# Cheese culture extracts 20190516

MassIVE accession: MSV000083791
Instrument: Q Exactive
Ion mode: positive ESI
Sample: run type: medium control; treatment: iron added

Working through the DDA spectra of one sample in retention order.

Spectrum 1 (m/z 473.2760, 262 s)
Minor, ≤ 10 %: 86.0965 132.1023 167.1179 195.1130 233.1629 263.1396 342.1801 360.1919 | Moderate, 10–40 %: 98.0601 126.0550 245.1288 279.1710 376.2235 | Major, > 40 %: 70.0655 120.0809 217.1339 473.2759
C25H37N4O5+; most likely C25H36N4O5 as [M+H]+. No structure assigned. Likely class: Polypeptides.
Assigned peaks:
m/z 70.0655 C4H8N+
m/z 86.0965 C5H12N+
m/z 98.0601 C5H8NO+
m/z 120.0809 C8H10N+
m/z 126.0550 C6H8NO2+
m/z 167.1179 C9H15N2O+
m/z 195.1130 C10H15N2O2+
m/z 217.1339 C13H17N2O+
m/z 245.1288 C14H17N2O2+
m/z 263.1396 C14H19N2O3+
m/z 279.1710 C15H23N2O3+ loss of C10H14N2O2
m/z 360.1919 C19H26N3O4+ loss of C6H11NO
m/z 376.2235 C20H30N3O4+ loss of C5H7NO
m/z 473.2759 C25H37N4O5+ (precursor)
Ranked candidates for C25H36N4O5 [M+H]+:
0.16 CC(C)CC(NC(=O)C(Cc1ccccc1)NC(=O)C1CCCN1C(=O)C1CCCN1)C(=O)O (in silico)
0.07 CCC(C)C(NC(=O)C(Cc1ccccc1)NC(=O)C1CCCN1C(=O)C1CCCN1)C(=O)O (in silico)
0.77 something else

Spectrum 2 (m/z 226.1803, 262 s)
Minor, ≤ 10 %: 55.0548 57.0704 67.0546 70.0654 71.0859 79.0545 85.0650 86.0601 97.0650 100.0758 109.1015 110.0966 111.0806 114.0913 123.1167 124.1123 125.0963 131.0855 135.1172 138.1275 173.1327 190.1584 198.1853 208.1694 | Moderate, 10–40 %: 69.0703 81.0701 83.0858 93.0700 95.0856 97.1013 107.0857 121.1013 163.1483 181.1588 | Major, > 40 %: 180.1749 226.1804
Composition C13H24NO2+; not identified further.
Assigned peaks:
m/z 55.0548 C4H7+ loss of C9H17NO2
m/z 57.0704 C4H9+ loss of C9H15NO2
m/z 67.0546 C5H7+ loss of C8H17NO2
m/z 69.0703 C5H9+ loss of C8H15NO2
m/z 70.0654 C4H8N+ loss of C9H16O2
m/z 71.0859 C5H11+ loss of C8H13NO2
m/z 79.0545 C6H7+ loss of C7H17NO2
m/z 81.0701 C6H9+ loss of C7H15NO2
m/z 83.0858 C6H11+ loss of C7H13NO2
m/z 85.0650 C5H9O+ loss of C8H15NO
m/z 93.0700 C7H9+ loss of C6H15NO2
m/z 95.0856 C7H11+ loss of C6H13NO2
m/z 97.0650 C6H9O+ loss of C7H15NO
m/z 97.1013 C7H13+ loss of C6H11NO2
m/z 100.0758 C5H10NO+ loss of C8H14O
m/z 107.0857 C8H11+ loss of C5H13NO2
m/z 109.1015 C8H13+ loss of C5H11NO2
m/z 110.0966 C7H12N+ loss of C6H12O2
m/z 111.0806 C7H11O+ loss of C6H13NO
m/z 114.0913 C6H12NO+ loss of C7H12O
m/z 121.1013 C9H13+ loss of C4H11NO2
m/z 123.1167 C9H15+ loss of C4H9NO2
m/z 124.1123 C8H14N+ loss of C5H10O2
m/z 125.0963 C8H13O+ loss of C5H11NO
m/z 131.0855 C10H11+ loss of C3H13NO2
m/z 135.1172 C10H15+ loss of C3H9NO2
m/z 138.1275 C9H16N+ loss of C4H8O2
m/z 163.1483 C12H19+ loss of CH5NO2
m/z 173.1327 C13H17+ loss of 2 H2O + NH3
m/z 180.1749 C12H22N+ loss of CH2O2
m/z 181.1588 C12H21O+ loss of CH3NO
m/z 190.1584 C13H20N+ loss of 2 H2O
m/z 198.1853 C12H24NO+ loss of CO
m/z 208.1694 C13H22NO+ loss of H2O
m/z 226.1804 C13H24NO2+ (precursor)
Ranked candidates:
0.09 13-amino-13-oxotridecanoic acid, NC(=O)CCCCCCCCCCCC(=O)O as [M+H-H2O]+ (in silico)
0.03 azacyclotetradecane-2,14-dione, O=C1CCCCCCCCCCCC(=O)N1 as [M+H]+
0.03 12-(methylamino)-12-oxododecanoic acid, CNC(=O)CCCCCCCCCCC(=O)O as [M+H-H2O]+
0.85 something else

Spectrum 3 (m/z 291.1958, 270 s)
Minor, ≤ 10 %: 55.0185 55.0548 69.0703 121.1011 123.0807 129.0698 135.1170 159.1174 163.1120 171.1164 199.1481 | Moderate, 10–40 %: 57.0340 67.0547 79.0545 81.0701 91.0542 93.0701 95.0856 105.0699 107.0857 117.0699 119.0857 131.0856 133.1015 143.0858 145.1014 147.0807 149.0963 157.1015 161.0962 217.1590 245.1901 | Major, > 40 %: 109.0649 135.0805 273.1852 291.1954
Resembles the [M+H-2H2O]+ spectrum of FA 18:2;O3 (m/z 293.2111); the precursor differs by -H2. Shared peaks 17, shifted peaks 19. That gives C18H27O3+. The link is tentative.
Assigned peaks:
m/z 55.0185 C3H3O+
m/z 55.0548 C4H7+
m/z 67.0547 C5H7+
m/z 69.0703 C5H9+
m/z 79.0545 C6H7+
m/z 81.0701 C6H9+
m/z 91.0542 C7H7+
m/z 93.0701 C7H9+ loss of C11H18O3
m/z 95.0856 C7H11+ loss of C11H16O3
m/z 105.0699 C8H9+ loss of C10H18O3
m/z 107.0857 C8H11+ loss of C10H16O3
m/z 109.0649 C7H9O+ loss of C11H18O2
m/z 117.0699 C9H9+ loss of C9H18O3
m/z 119.0857 C9H11+ loss of C9H16O3
m/z 121.1011 C9H13+ loss of C9H14O3
m/z 123.0807 C8H11O+ loss of C10H16O2
m/z 129.0698 C10H9+ loss of C8H18O3
m/z 131.0856 C10H11+ loss of C8H16O3
m/z 133.1015 C10H13+ loss of C8H14O3
m/z 135.0805 C9H11O+ loss of C9H16O2
m/z 135.1170 C10H15+ loss of C8H12O3
m/z 143.0858 C11H11+ loss of C7H16O3
m/z 145.1014 C11H13+ loss of C7H14O3
m/z 147.0807 C10H11O+ loss of C8H16O2
m/z 149.0963 C10H13O+ loss of C8H14O2
m/z 157.1015 C12H13+ loss of C6H14O3
m/z 159.1174 C12H15+ loss of C6H12O3
m/z 161.0962 C11H13O+ loss of C7H14O2
m/z 163.1120 C11H15O+ loss of C7H12O2
m/z 171.1164 C13H15+ loss of C5H12O3
m/z 245.1901 C17H25O+ loss of CH2O2
m/z 273.1852 C18H25O2+ loss of H2O
m/z 291.1954 C18H27O3+ (precursor)

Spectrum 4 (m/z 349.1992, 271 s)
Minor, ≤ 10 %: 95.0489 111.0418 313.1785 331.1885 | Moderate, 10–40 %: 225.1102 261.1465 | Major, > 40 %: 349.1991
C18H30NaO5+; most likely C18H30O5 as [M+Na]+. No structure assigned.
Assigned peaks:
m/z 111.0418 C4H8NaO2+
m/z 225.1102 C10H18NaO4+ loss of C8H12O
m/z 261.1465 C14H22NaO3+ loss of C4H8O2
m/z 331.1885 C18H28NaO4+ loss of H2O
m/z 349.1991 C18H30NaO5+ (precursor)
Ranked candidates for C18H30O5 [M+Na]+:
0.09 CCC(O)C1CC(C=CC=CCCCCCCCC(=O)O)OO1
0.91 something else

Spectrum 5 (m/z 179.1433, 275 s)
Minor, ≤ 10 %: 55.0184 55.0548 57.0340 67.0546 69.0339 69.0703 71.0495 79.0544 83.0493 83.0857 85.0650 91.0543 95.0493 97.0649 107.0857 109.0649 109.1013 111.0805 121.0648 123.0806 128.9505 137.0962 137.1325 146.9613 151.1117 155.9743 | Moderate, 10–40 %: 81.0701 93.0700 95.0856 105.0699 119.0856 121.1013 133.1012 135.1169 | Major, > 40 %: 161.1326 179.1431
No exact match. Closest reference: 10-Hydroxydecanoic acid, O=C(O)CCCCCCCCCO ([M+H-2H2O]+ 153.1274), shifted by +26.0157 (+C2H2). 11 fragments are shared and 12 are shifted. That gives C12H19O+. Reads as C2H2 more (two carbons and a double bond). The link is tentative.
Assigned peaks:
m/z 55.0184 C3H3O+ loss of C9H16
m/z 55.0548 C4H7+ loss of C8H12O
m/z 57.0340 C3H5O+ loss of C9H14
m/z 67.0546 C5H7+ loss of C7H12O
m/z 69.0339 C4H5O+ loss of C8H14
m/z 69.0703 C5H9+ loss of C7H10O
m/z 71.0495 C4H7O+ loss of C8H12
m/z 79.0544 C6H7+ loss of C6H12O
m/z 81.0701 C6H9+ loss of C6H10O
m/z 83.0493 C5H7O+ loss of C7H12
m/z 83.0857 C6H11+ loss of C6H8O
m/z 85.0650 C5H9O+ loss of C7H10
m/z 91.0543 C7H7+ loss of C5H12O
m/z 93.0700 C7H9+ loss of C5H10O
m/z 95.0493 C6H7O+ loss of C6H12
m/z 95.0856 C7H11+ loss of C5H8O
m/z 97.0649 C6H9O+ loss of C6H10
m/z 105.0699 C8H9+ loss of C4H10O
m/z 107.0857 C8H11+ loss of C4H8O
m/z 109.0649 C7H9O+ loss of C5H10
m/z 109.1013 C8H13+ loss of C4H6O
m/z 111.0805 C7H11O+ loss of C5H8
m/z 119.0856 C9H11+ loss of C3H8O
m/z 121.0648 C8H9O+ loss of C4H10
m/z 121.1013 C9H13+ loss of C3H6O
m/z 123.0806 C8H11O+ loss of C4H8
m/z 133.1012 C10H13+ loss of C2H6O
m/z 135.1169 C10H15+ loss of C2H4O
m/z 137.0962 C9H13O+ loss of C3H6
m/z 137.1325 C10H17+ loss of C2H2O
m/z 151.1117 C10H15O+ loss of C2H4
m/z 161.1326 C12H17+ loss of H2O
m/z 179.1431 C12H19O+ (precursor)

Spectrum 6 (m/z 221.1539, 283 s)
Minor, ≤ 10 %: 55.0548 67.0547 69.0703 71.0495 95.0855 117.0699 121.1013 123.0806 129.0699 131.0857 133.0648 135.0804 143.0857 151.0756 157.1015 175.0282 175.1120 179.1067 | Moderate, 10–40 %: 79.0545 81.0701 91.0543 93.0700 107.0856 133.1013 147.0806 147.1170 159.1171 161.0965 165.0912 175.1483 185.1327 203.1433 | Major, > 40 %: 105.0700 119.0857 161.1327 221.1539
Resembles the [M+H-H2O]+ spectrum of Walleminone (C=C1CC(O)C(O)C(C)C(=O)CC2C1CC2(C)C, m/z 235.1693); the precursor differs by -CH2. 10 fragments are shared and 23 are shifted. That gives C14H21O2+. The scaffold is a hypothesis.
Assigned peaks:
m/z 55.0548 C4H7+ loss of C10H14O2
m/z 67.0547 C5H7+ loss of C9H14O2
m/z 69.0703 C5H9+ loss of C9H12O2
m/z 79.0545 C6H7+ loss of C8H14O2
m/z 81.0701 C6H9+ loss of C8H12O2
m/z 91.0543 C7H7+ loss of C7H14O2
m/z 93.0700 C7H9+ loss of C7H12O2
m/z 95.0855 C7H11+ loss of C7H10O2
m/z 105.0700 C8H9+ loss of C6H12O2
m/z 107.0856 C8H11+ loss of C6H10O2
m/z 117.0699 C9H9+ loss of C5H12O2
m/z 119.0857 C9H11+ loss of C5H10O2
m/z 121.1013 C9H13+ loss of C5H8O2
m/z 123.0806 C8H11O+ loss of C6H10O
m/z 131.0857 C10H11+ loss of C4H10O2
m/z 133.0648 C9H9O+ loss of C5H12O
m/z 133.1013 C10H13+ loss of C4H8O2
m/z 135.0804 C9H11O+ loss of C5H10O
m/z 143.0857 C11H11+ loss of C3H10O2
m/z 147.0806 C10H11O+ loss of C4H10O
m/z 147.1170 C11H15+ loss of C3H6O2
m/z 151.0756 C9H11O2+ loss of C5H10
m/z 157.1015 C12H13+ loss of C2H8O2
m/z 159.1171 C12H15+ loss of C2H6O2
m/z 161.0965 C11H13O+ loss of C3H8O
m/z 161.1327 C12H17+ loss of C2H4O2
m/z 165.0912 C10H13O2+ loss of C4H8
m/z 175.1120 C12H15O+ loss of C2H6O
m/z 175.1483 C13H19+ loss of CH2O2
m/z 179.1067 C11H15O2+ loss of C3H6
m/z 185.1327 C14H17+ loss of 2 H2O
m/z 203.1433 C14H19O+ loss of H2O
m/z 221.1539 C14H21O2+ (precursor)

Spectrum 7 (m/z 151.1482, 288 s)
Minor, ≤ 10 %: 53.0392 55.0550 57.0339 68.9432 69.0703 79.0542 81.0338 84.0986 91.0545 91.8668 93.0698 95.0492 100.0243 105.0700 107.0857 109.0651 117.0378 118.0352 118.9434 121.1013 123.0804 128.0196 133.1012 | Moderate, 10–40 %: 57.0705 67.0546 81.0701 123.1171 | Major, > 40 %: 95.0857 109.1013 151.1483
Composition C11H19+; not identified further.
Assigned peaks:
m/z 57.0705 C4H9+ loss of C7H10
m/z 67.0546 C5H7+ loss of C6H12
m/z 81.0701 C6H9+ loss of C5H10
m/z 93.0698 C7H9+ loss of C4H10
m/z 95.0857 C7H11+ loss of C4H8
m/z 107.0857 C8H11+ loss of C3H8
m/z 109.1013 C8H13+ loss of C3H6
m/z 121.1013 C9H13+ loss of C2H6
m/z 123.1171 C9H15+ loss of C2H4
m/z 151.1483 C11H19+ (precursor)

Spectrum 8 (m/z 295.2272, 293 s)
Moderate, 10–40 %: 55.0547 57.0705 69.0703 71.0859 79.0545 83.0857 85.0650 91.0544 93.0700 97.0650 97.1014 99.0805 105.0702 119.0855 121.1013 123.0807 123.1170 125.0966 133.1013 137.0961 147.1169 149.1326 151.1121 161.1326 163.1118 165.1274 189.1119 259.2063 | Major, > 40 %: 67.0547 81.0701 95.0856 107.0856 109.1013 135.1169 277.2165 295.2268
Composition C18H31O3+; not identified further.
Assigned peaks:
m/z 55.0547 C4H7+
m/z 57.0705 C4H9+
m/z 67.0547 C5H7+
m/z 69.0703 C5H9+
m/z 71.0859 C5H11+
m/z 79.0545 C6H7+
m/z 81.0701 C6H9+
m/z 83.0857 C6H11+
m/z 85.0650 C5H9O+
m/z 91.0544 C7H7+
m/z 93.0700 C7H9+
m/z 95.0856 C7H11+
m/z 97.0650 C6H9O+ loss of C12H22O2
m/z 97.1014 C7H13+ loss of C11H18O3
m/z 99.0805 C6H11O+ loss of C12H20O2
m/z 105.0702 C8H9+ loss of C10H22O3
m/z 107.0856 C8H11+ loss of C10H20O3
m/z 109.1013 C8H13+ loss of C10H18O3
m/z 119.0855 C9H11+ loss of C9H20O3
m/z 121.1013 C9H13+ loss of C9H18O3
m/z 123.0807 C8H11O+ loss of C10H20O2
m/z 123.1170 C9H15+ loss of C9H16O3
m/z 125.0966 C8H13O+ loss of C10H18O2
m/z 133.1013 C10H13+ loss of C8H18O3
m/z 135.1169 C10H15+ loss of C8H16O3
m/z 137.0961 C9H13O+ loss of C9H18O2
m/z 147.1169 C11H15+ loss of C7H16O3
m/z 149.1326 C11H17+ loss of C7H14O3
m/z 151.1121 C10H15O+ loss of C8H16O2
m/z 161.1326 C12H17+ loss of C6H14O3
m/z 163.1118 C11H15O+ loss of C7H16O2
m/z 165.1274 C11H17O+ loss of C7H14O2
m/z 259.2063 C18H27O+ loss of 2 H2O
m/z 277.2165 C18H29O2+ loss of H2O
m/z 295.2268 C18H31O3+ (precursor)

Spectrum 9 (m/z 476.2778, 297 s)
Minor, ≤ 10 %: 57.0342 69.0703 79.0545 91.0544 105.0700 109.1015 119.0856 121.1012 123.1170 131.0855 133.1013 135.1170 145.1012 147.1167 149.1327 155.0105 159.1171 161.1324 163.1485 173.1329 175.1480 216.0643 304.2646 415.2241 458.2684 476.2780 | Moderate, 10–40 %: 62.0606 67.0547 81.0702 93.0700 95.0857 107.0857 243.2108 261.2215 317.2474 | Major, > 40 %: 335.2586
lysophosphatidylethanolamine; LPE 18:3; C23H42NO7P; [M+H]+. The chain is known only by its carbons and double bonds.
Assigned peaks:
m/z 62.0606 C2H8NO+
m/z 67.0547 C5H7+
m/z 69.0703 C5H9+
m/z 79.0545 C6H7+
m/z 81.0702 C6H9+
m/z 91.0544 C7H7+
m/z 93.0700 C7H9+
m/z 95.0857 C7H11+
m/z 105.0700 C8H9+
m/z 107.0857 C8H11+
m/z 109.1015 C8H13+
m/z 119.0856 C9H11+
m/z 121.1012 C9H13+
m/z 131.0855 C10H11+
m/z 133.1013 C10H13+
m/z 135.1170 C10H15+
m/z 145.1012 C11H13+
m/z 147.1167 C11H15+
m/z 149.1327 C11H17+
m/z 159.1171 C12H15+
m/z 161.1324 C12H17+
m/z 163.1485 C12H19+
m/z 173.1329 C13H17+
m/z 175.1480 C13H19+
m/z 216.0643 C5H15NO6P+
m/z 243.2108 C18H27+
m/z 261.2215 C18H29O+
m/z 304.2646 C20H34NO+ loss of C3H9O6P
m/z 317.2474 C21H33O2+ loss of C2H10NO5P
m/z 335.2586 C21H35O3+ loss of C2H8NO4P
m/z 476.2780 C23H43NO7P+ (precursor)

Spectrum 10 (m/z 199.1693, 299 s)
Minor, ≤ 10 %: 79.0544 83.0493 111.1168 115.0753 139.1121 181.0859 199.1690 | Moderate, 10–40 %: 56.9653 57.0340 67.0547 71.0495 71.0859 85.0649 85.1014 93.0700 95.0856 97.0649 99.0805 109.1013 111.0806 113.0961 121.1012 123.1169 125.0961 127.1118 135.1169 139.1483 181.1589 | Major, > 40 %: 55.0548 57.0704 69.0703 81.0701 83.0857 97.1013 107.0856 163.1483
Composition C12H23O2+; not identified further.
Assigned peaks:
m/z 55.0548 C4H7+ loss of C8H16O2
m/z 57.0340 C3H5O+ loss of C9H18O
m/z 57.0704 C4H9+ loss of C8H14O2
m/z 67.0547 C5H7+ loss of C7H16O2
m/z 69.0703 C5H9+ loss of C7H14O2
m/z 71.0495 C4H7O+ loss of C8H16O
m/z 71.0859 C5H11+ loss of C7H12O2
m/z 79.0544 C6H7+ loss of C6H16O2
m/z 81.0701 C6H9+ loss of C6H14O2
m/z 83.0493 C5H7O+ loss of C7H16O
m/z 83.0857 C6H11+ loss of C6H12O2
m/z 85.0649 C5H9O+ loss of C7H14O
m/z 85.1014 C6H13+ loss of C6H10O2
m/z 93.0700 C7H9+ loss of C5H14O2
m/z 95.0856 C7H11+ loss of C5H12O2
m/z 97.0649 C6H9O+ loss of C6H14O
m/z 97.1013 C7H13+ loss of C5H10O2
m/z 99.0805 C6H11O+ loss of C6H12O
m/z 107.0856 C8H11+ loss of C4H12O2
m/z 109.1013 C8H13+ loss of C4H10O2
m/z 111.0806 C7H11O+ loss of C5H12O
m/z 111.1168 C8H15+ loss of C4H8O2
m/z 113.0961 C7H13O+ loss of C5H10O
m/z 115.0753 C6H11O2+ loss of C6H12
m/z 121.1012 C9H13+ loss of C3H10O2
m/z 123.1169 C9H15+ loss of C3H8O2
m/z 125.0961 C8H13O+ loss of C4H10O
m/z 127.1118 C8H15O+ loss of C4H8O
m/z 135.1169 C10H15+ loss of C2H8O2
m/z 139.1121 C9H15O+ loss of C3H8O
m/z 139.1483 C10H19+ loss of C2H4O2
m/z 163.1483 C12H19+ loss of 2 H2O
m/z 181.1589 C12H21O+ loss of H2O
m/z 199.1690 C12H23O2+ (precursor)
Ranked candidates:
0.30 5-Dodecanolide, CCCCCCCC1CCCC(=O)O1 as [M+H]+
0.03 3-hydroxylauric acid, CCCCCCCCCC(O)CC(=O)O as [M+H-H2O]+
0.67 something else

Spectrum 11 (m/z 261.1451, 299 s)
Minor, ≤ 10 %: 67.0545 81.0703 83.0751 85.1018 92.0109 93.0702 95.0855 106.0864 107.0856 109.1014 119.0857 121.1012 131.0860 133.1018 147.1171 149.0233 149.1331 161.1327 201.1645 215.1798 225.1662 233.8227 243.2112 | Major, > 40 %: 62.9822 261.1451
No annotation.

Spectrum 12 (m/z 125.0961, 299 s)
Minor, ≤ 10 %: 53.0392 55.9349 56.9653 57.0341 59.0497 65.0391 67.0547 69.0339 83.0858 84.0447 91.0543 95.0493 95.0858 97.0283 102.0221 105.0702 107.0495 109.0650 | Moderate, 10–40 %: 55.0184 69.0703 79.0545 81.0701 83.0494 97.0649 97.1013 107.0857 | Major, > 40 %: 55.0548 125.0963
Composition C8H13O+; not identified further. May be an in-source fragment of 10.
Assigned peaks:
m/z 55.0184 C3H3O+ loss of C5H10
m/z 55.0548 C4H7+ loss of C4H6O
m/z 57.0341 C3H5O+ loss of C5H8
m/z 67.0547 C5H7+ loss of C3H6O
m/z 69.0339 C4H5O+ loss of C4H8
m/z 69.0703 C5H9+ loss of C3H4O
m/z 79.0545 C6H7+ loss of C2H6O
m/z 81.0701 C6H9+ loss of C2H4O
m/z 83.0494 C5H7O+ loss of C3H6
m/z 83.0858 C6H11+ loss of C2H2O
m/z 91.0543 C7H7+ loss of CH6O
m/z 97.0649 C6H9O+ loss of C2H4
m/z 97.1013 C7H13+ loss of CO
m/z 107.0857 C8H11+ loss of H2O
m/z 125.0963 C8H13O+ (precursor)

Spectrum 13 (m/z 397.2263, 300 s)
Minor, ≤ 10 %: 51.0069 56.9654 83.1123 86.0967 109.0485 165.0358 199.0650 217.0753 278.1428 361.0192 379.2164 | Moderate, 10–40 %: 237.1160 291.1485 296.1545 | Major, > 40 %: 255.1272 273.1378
Unknown.

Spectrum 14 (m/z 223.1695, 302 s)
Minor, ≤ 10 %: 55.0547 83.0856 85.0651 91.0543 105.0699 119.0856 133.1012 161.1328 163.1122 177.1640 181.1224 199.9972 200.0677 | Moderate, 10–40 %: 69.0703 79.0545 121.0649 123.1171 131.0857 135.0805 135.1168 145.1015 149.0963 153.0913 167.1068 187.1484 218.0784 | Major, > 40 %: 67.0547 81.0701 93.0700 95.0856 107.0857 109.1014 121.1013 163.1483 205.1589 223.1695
Composition C14H23O2+; not identified further.
Assigned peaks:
m/z 55.0547 C4H7+ loss of C10H16O2
m/z 67.0547 C5H7+ loss of C9H16O2
m/z 69.0703 C5H9+ loss of C9H14O2
m/z 79.0545 C6H7+ loss of C8H16O2
m/z 81.0701 C6H9+ loss of C8H14O2
m/z 83.0856 C6H11+ loss of C8H12O2
m/z 85.0651 C5H9O+ loss of C9H14O
m/z 91.0543 C7H7+ loss of C7H16O2
m/z 93.0700 C7H9+ loss of C7H14O2
m/z 95.0856 C7H11+ loss of C7H12O2
m/z 105.0699 C8H9+ loss of C6H14O2
m/z 107.0857 C8H11+ loss of C6H12O2
m/z 109.1014 C8H13+ loss of C6H10O2
m/z 119.0856 C9H11+ loss of C5H12O2
m/z 121.0649 C8H9O+ loss of C6H14O
m/z 121.1013 C9H13+ loss of C5H10O2
m/z 123.1171 C9H15+ loss of C5H8O2
m/z 133.1012 C10H13+ loss of C4H10O2
m/z 135.0805 C9H11O+ loss of C5H12O
m/z 135.1168 C10H15+ loss of C4H8O2
m/z 145.1015 C11H13+ loss of C3H10O2
m/z 149.0963 C10H13O+ loss of C4H10O
m/z 153.0913 C9H13O2+ loss of C5H10
m/z 161.1328 C12H17+ loss of C2H6O2
m/z 163.1122 C11H15O+ loss of C3H8O
m/z 163.1483 C12H19+ loss of C2H4O2
m/z 167.1068 C10H15O2+ loss of C4H8
m/z 177.1640 C13H21+ loss of CH2O2
m/z 181.1224 C11H17O2+ loss of C3H6
m/z 187.1484 C14H19+ loss of 2 H2O
m/z 205.1589 C14H21O+ loss of H2O
m/z 223.1695 C14H23O2+ (precursor)

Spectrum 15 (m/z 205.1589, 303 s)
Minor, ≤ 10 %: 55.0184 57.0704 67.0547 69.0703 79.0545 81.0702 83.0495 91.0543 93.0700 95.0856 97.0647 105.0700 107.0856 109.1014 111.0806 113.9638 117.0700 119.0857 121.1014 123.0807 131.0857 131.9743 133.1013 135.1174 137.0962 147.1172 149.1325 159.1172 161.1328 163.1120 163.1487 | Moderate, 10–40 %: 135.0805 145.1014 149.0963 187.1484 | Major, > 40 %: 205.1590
Composition C14H21O+; not identified further. May be an in-source fragment of 14.
Assigned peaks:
m/z 55.0184 C3H3O+ loss of C11H18
m/z 57.0704 C4H9+ loss of C10H12O
m/z 67.0547 C5H7+ loss of C9H14O
m/z 69.0703 C5H9+ loss of C9H12O
m/z 79.0545 C6H7+ loss of C8H14O
m/z 81.0702 C6H9+ loss of C8H12O
m/z 83.0495 C5H7O+ loss of C9H14
m/z 91.0543 C7H7+ loss of C7H14O
m/z 93.0700 C7H9+ loss of C7H12O
m/z 95.0856 C7H11+ loss of C7H10O
m/z 97.0647 C6H9O+ loss of C8H12
m/z 105.0700 C8H9+ loss of C6H12O
m/z 107.0856 C8H11+ loss of C6H10O
m/z 109.1014 C8H13+ loss of C6H8O
m/z 111.0806 C7H11O+ loss of C7H10
m/z 117.0700 C9H9+ loss of C5H12O
m/z 119.0857 C9H11+ loss of C5H10O
m/z 121.1014 C9H13+ loss of C5H8O
m/z 123.0807 C8H11O+ loss of C6H10
m/z 131.0857 C10H11+ loss of C4H10O
m/z 133.1013 C10H13+ loss of C4H8O
m/z 135.0805 C9H11O+ loss of C5H10
m/z 135.1174 C10H15+ loss of C4H6O
m/z 137.0962 C9H13O+ loss of C5H8
m/z 145.1014 C11H13+ loss of C3H8O
m/z 147.1172 C11H15+ loss of C3H6O
m/z 149.0963 C10H13O+ loss of C4H8
m/z 149.1325 C11H17+ loss of C3H4O
m/z 159.1172 C12H15+ loss of C2H6O
m/z 161.1328 C12H17+ loss of C2H4O
m/z 163.1120 C11H15O+ loss of C3H6
m/z 163.1487 C12H19+ loss of C2H2O
m/z 187.1484 C14H19+ loss of H2O
m/z 205.1590 C14H21O+ (precursor)

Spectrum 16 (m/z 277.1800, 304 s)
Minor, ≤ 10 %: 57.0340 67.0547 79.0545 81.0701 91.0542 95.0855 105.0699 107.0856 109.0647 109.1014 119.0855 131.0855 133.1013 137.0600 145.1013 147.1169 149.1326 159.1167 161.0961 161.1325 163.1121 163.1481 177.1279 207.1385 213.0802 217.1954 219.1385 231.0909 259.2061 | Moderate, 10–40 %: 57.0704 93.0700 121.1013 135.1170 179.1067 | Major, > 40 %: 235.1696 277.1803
Composition C17H25O3+; not identified further.
Assigned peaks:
m/z 57.0704 C4H9+
m/z 67.0547 C5H7+
m/z 79.0545 C6H7+ loss of C11H18O3
m/z 81.0701 C6H9+ loss of C11H16O3
m/z 93.0700 C7H9+ loss of C10H16O3
m/z 95.0855 C7H11+ loss of C10H14O3
m/z 105.0699 C8H9+ loss of C9H16O3
m/z 107.0856 C8H11+ loss of C9H14O3
m/z 109.1014 C8H13+ loss of C9H12O3
m/z 119.0855 C9H11+ loss of C8H14O3
m/z 121.1013 C9H13+ loss of C8H12O3
m/z 135.1170 C10H15+ loss of C7H10O3
m/z 137.0600 C8H9O2+ loss of C9H16O
m/z 147.1169 C11H15+ loss of C6H10O3
m/z 149.1326 C11H17+ loss of C6H8O3
m/z 179.1067 C11H15O2+ loss of C6H10O
m/z 235.1696 C15H23O2+ loss of C2H2O
m/z 277.1803 C17H25O3+ (precursor)

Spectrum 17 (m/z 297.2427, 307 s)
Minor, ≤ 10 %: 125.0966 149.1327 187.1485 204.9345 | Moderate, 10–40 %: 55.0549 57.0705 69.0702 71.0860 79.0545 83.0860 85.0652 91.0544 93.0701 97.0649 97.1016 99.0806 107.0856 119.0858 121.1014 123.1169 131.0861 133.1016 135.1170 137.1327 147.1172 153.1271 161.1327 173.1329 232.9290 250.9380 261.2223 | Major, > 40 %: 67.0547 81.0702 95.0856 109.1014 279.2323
Composition C18H33O3+; not identified further.
Assigned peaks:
m/z 55.0549 C4H7+
m/z 57.0705 C4H9+
m/z 67.0547 C5H7+
m/z 69.0702 C5H9+
m/z 71.0860 C5H11+
m/z 79.0545 C6H7+
m/z 81.0702 C6H9+
m/z 83.0860 C6H11+
m/z 85.0652 C5H9O+
m/z 91.0544 C7H7+
m/z 93.0701 C7H9+
m/z 95.0856 C7H11+
m/z 97.0649 C6H9O+
m/z 97.1016 C7H13+
m/z 99.0806 C6H11O+ loss of C12H22O2
m/z 107.0856 C8H11+ loss of C10H22O3
m/z 109.1014 C8H13+ loss of C10H20O3
m/z 119.0858 C9H11+ loss of C9H22O3
m/z 121.1014 C9H13+ loss of C9H20O3
m/z 123.1169 C9H15+ loss of C9H18O3
m/z 125.0966 C8H13O+ loss of C10H20O2
m/z 131.0861 C10H11+ loss of C8H22O3
m/z 133.1016 C10H13+ loss of C8H20O3
m/z 135.1170 C10H15+ loss of C8H18O3
m/z 137.1327 C10H17+ loss of C8H16O3
m/z 147.1172 C11H15+ loss of C7H18O3
m/z 149.1327 C11H17+ loss of C7H16O3
m/z 153.1271 C10H17O+ loss of C8H16O2
m/z 161.1327 C12H17+ loss of C6H16O3
m/z 261.2223 C18H29O+ loss of 2 H2O
m/z 279.2323 C18H31O2+ loss of H2O

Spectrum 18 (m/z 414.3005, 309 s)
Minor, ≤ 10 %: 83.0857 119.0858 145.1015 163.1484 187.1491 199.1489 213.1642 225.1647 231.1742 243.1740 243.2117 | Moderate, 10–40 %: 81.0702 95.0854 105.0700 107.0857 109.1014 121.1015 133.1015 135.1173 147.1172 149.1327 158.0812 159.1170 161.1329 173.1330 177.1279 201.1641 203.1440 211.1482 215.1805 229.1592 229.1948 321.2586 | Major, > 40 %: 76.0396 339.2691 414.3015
Putatively Glycoursodeoxycholic acid (C26H43NO5, [M+H-2H2O]+): CC(CCC(=O)NCC(=O)O)C1CCC2C3C(O)CC4CC(O)CCC4(C)C3CCC12C Could also be glycodeoxycholic acid (CC(CCC(=O)NCC(=O)O)C1CCC2C3CCC4CC(O)CCC4(C)C3CC(O)C12C). Class: Lipids and lipid-like molecules > Steroids and steroid derivatives.
Assigned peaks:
m/z 76.0396 C2H6NO2+
m/z 81.0702 C6H9+
m/z 83.0857 C6H11+
m/z 95.0854 C7H11+
m/z 105.0700 C8H9+
m/z 107.0857 C8H11+
m/z 109.1014 C8H13+
m/z 119.0858 C9H11+
m/z 121.1015 C9H13+
m/z 133.1015 C10H13+
m/z 135.1173 C10H15+
m/z 145.1015 C11H13+
m/z 147.1172 C11H15+
m/z 149.1327 C11H17+
m/z 158.0812 C7H12NO3+
m/z 159.1170 C12H15+
m/z 161.1329 C12H17+
m/z 163.1484 C12H19+
m/z 173.1330 C13H17+
m/z 177.1279 C12H17O+
m/z 187.1491 C14H19+
m/z 199.1489 C15H19+
m/z 201.1641 C15H21+
m/z 211.1482 C16H19+
m/z 213.1642 C16H21+
m/z 215.1805 C16H23+ loss of C10H17NO3
m/z 225.1647 C17H21+ loss of C9H19NO3
m/z 229.1592 C16H21O+ loss of C10H19NO2
m/z 229.1948 C17H25+ loss of C9H15NO3
m/z 243.2117 C18H27+ loss of C8H13NO3
m/z 321.2586 C24H33+ loss of C2H7NO3
m/z 339.2691 C24H35O+ loss of C2H5NO2
m/z 414.3015 C26H40NO3+ (precursor)
